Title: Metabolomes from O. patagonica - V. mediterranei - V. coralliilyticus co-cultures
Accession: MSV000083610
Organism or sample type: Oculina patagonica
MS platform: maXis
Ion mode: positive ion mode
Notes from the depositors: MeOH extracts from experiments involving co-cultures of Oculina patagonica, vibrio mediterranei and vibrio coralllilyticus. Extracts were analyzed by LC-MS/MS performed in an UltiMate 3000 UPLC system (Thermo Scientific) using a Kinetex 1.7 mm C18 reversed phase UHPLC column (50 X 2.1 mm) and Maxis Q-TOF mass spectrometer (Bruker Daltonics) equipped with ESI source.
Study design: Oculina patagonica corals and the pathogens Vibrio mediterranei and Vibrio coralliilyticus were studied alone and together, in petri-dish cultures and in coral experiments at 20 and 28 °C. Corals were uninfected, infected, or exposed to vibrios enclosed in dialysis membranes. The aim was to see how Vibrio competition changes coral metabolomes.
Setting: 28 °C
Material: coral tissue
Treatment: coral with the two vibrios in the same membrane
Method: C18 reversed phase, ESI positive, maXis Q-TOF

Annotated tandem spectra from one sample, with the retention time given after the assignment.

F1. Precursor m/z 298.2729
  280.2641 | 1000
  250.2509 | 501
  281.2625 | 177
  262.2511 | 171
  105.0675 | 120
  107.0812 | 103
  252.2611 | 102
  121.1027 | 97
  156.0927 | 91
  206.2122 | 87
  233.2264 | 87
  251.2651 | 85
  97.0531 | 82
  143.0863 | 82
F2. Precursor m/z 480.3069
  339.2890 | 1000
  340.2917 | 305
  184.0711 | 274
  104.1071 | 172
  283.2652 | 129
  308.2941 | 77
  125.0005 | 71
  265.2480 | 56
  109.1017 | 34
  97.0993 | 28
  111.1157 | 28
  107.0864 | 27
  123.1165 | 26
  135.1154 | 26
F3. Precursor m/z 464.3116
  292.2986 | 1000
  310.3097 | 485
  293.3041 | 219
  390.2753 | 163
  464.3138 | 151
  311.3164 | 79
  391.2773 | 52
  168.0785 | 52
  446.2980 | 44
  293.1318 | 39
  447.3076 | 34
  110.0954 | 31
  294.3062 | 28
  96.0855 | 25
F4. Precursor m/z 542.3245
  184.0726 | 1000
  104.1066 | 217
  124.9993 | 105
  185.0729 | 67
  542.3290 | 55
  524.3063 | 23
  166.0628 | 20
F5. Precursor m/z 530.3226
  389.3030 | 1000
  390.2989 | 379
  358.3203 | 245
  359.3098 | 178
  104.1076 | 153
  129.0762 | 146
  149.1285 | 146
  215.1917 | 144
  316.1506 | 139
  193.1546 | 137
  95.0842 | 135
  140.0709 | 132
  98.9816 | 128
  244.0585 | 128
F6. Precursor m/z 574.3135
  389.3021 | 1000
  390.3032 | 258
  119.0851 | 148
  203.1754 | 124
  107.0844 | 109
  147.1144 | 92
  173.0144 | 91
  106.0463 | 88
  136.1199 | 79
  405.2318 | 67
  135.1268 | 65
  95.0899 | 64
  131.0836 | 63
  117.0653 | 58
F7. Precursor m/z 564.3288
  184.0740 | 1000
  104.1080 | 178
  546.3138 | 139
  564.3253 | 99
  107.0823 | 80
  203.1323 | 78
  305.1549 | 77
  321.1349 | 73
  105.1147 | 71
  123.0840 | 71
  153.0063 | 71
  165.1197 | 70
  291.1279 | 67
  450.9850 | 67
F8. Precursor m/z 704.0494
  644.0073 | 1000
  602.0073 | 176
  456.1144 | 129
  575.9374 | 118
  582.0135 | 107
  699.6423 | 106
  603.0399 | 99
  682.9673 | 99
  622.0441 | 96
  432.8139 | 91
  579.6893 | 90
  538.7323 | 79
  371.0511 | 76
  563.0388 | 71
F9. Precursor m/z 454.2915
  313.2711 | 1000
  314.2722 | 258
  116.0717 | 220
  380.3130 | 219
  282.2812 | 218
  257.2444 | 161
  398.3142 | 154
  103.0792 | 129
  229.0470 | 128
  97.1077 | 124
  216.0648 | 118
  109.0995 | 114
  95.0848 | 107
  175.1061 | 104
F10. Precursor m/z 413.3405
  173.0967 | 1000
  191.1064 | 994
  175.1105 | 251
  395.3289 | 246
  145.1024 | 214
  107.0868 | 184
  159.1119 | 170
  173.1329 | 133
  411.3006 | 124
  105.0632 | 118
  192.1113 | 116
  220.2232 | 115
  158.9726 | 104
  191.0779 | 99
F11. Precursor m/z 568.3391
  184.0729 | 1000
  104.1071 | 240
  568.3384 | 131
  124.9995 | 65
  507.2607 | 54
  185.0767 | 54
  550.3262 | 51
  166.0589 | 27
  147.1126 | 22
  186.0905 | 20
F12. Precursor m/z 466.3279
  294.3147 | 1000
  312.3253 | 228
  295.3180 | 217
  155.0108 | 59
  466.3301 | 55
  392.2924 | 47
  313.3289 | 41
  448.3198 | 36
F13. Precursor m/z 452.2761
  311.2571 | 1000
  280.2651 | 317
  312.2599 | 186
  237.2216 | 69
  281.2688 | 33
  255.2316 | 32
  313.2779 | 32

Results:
F1 (298.2729): Ion formula C18H36NO2+; adduct and structure open. (p = 0.95). It comes off at 5.5 min.
Peak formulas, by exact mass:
233.2264: C17H29+ (CH7NO2 lost)
262.2511: C18H32N+ (2 H2O lost)
280.2641: C18H34NO+ (H2O lost)
F2 (480.3069): Ion formula C23H47NO7P+; adduct and structure open. It comes off at 6.3 min.
Peak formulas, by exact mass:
104.1071: C5H14NO+
125.0005: C2H6O4P+
283.2652: C18H35O2+
308.2941: C20H38NO+
339.2890: C21H39O3+
F3 (464.3116): Likely formula C23H46NO6P ([M+H]+, ion C23H47NO6P+). Likely class: Glycerophospholipids. It comes off at 6.3 min.
Chance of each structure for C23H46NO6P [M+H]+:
CCCCCC=CCC=CCCCCCCCCNCCOP(=O)(O)OCC(O)CO (in silico), p=0.14
something else, p=0.86
Peak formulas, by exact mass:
168.0785: C5H15NO3P+
292.2986: C20H38N+
310.3097: C20H40NO+
390.2753: C20H41NO4P+ (C3H6O2 lost)
464.3138: C23H47NO6P+ (precursor)
F4 (542.3245): Level 3: LPC 20:5 | C28H48NO7P | [M+H]+. It comes off at 5.6 min.
Peak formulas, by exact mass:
104.1066: C5H14NO+
124.9993: C2H6O4P+
184.0726: C5H15NO4P+
542.3290: C28H49NO7P+ (precursor)
F5 (530.3226): Lipid: LPE 22:4 (C27H48NO7P, [M+H]+). Double-bond position and branching are not determined. It comes off at 6.2 min.
Peak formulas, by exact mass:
140.0709: C7H10NO2+
244.0585: C6H15NO7P+
316.1506: C11H27NO7P+
389.3030: C25H41O3+
390.2989: C24H40NO3+
F6 (574.3135): Ion formula C28H49NO9P+; adduct and structure open. Likely class: Glycerophospholipids. It comes off at 6.1 min.
Peak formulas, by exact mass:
107.0844: C8H11+
119.0851: C9H11+
389.3021: C25H41O3+
F7 (564.3288): Ion formula C27H51NO9P+; adduct and structure open. It comes off at 4.8 min.
Peak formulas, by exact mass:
104.1080: C5H14NO+
184.0740: C5H15NO4P+
305.1549: C21H21O2+
564.3253: C27H51NO9P+ (precursor)
F8 (704.0494): Formula C18H20F3N3O23 ([M+H]+), rings plus double bonds: 9. No structure assigned. It comes off at 13.2 min.
Peak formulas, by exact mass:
575.9374: C15H5F3NO20+
F9 (454.2915): Fragments are those of a lysophosphatidylethanolamine. Mass fits LPE 16:0, C21H44NO7P, as [M+H]+. Branching and the place of the chain on the backbone are not determined. It comes off at 6.0 min.
Peak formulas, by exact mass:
95.0848: C7H11+
116.0717: C5H10NO2+
229.0470: C6H14O7P+
282.2812: C18H36NO+
F10 (413.3405): Ion formula C28H45O2+; adduct and structure open. (p = 0.99). It comes off at 8.0 min.
Chance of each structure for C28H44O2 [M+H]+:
1alpha-hydroxyvitamin D2, C=C1C(=CC=C2CCCC3(C)C2CCC3C(C)C=CC(C)C(C)C)CC(O)CC1O, p=0.25
something else, p=0.75
Peak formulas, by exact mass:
107.0868: C8H11+
145.1024: C11H13+
173.0967: C12H13O+
173.1329: C13H17+
175.1105: C12H15O+
191.1064: C12H15O2+
395.3289: C28H43O+ (H2O lost)
F11 (568.3391): LPC 22:6, C30H50NO7P, [M+H]+; lysophosphatidylcholine by its class-specific fragments. The chain is known only by its carbons and double bonds. It comes off at 5.8 min.
Peak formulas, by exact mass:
104.1071: C5H14NO+
124.9995: C2H6O4P+
184.0729: C5H15NO4P+
550.3262: C30H49NO6P+ (H2O lost)
568.3384: C30H51NO7P+ (precursor)
F12 (466.3279): Ion formula C23H49NO6P+; adduct and structure open. Likely class: Glycerophospholipids. (p = 1.00). It comes off at 6.7 min.
Peak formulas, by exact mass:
155.0108: C3H8O5P+
294.3147: C20H40N+
312.3253: C20H42NO+
392.2924: C20H43NO4P+ (C3H6O2 lost)
466.3301: C23H49NO6P+ (precursor)
F13 (452.2761): Fragments are those of a lysophosphatidylethanolamine. Mass fits LPE 16:1, C21H42NO7P, as [M+H]+. It comes off at 5.9 min.
Peak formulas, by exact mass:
237.2216: C16H29O+
280.2651: C18H34NO+
311.2571: C19H35O3+
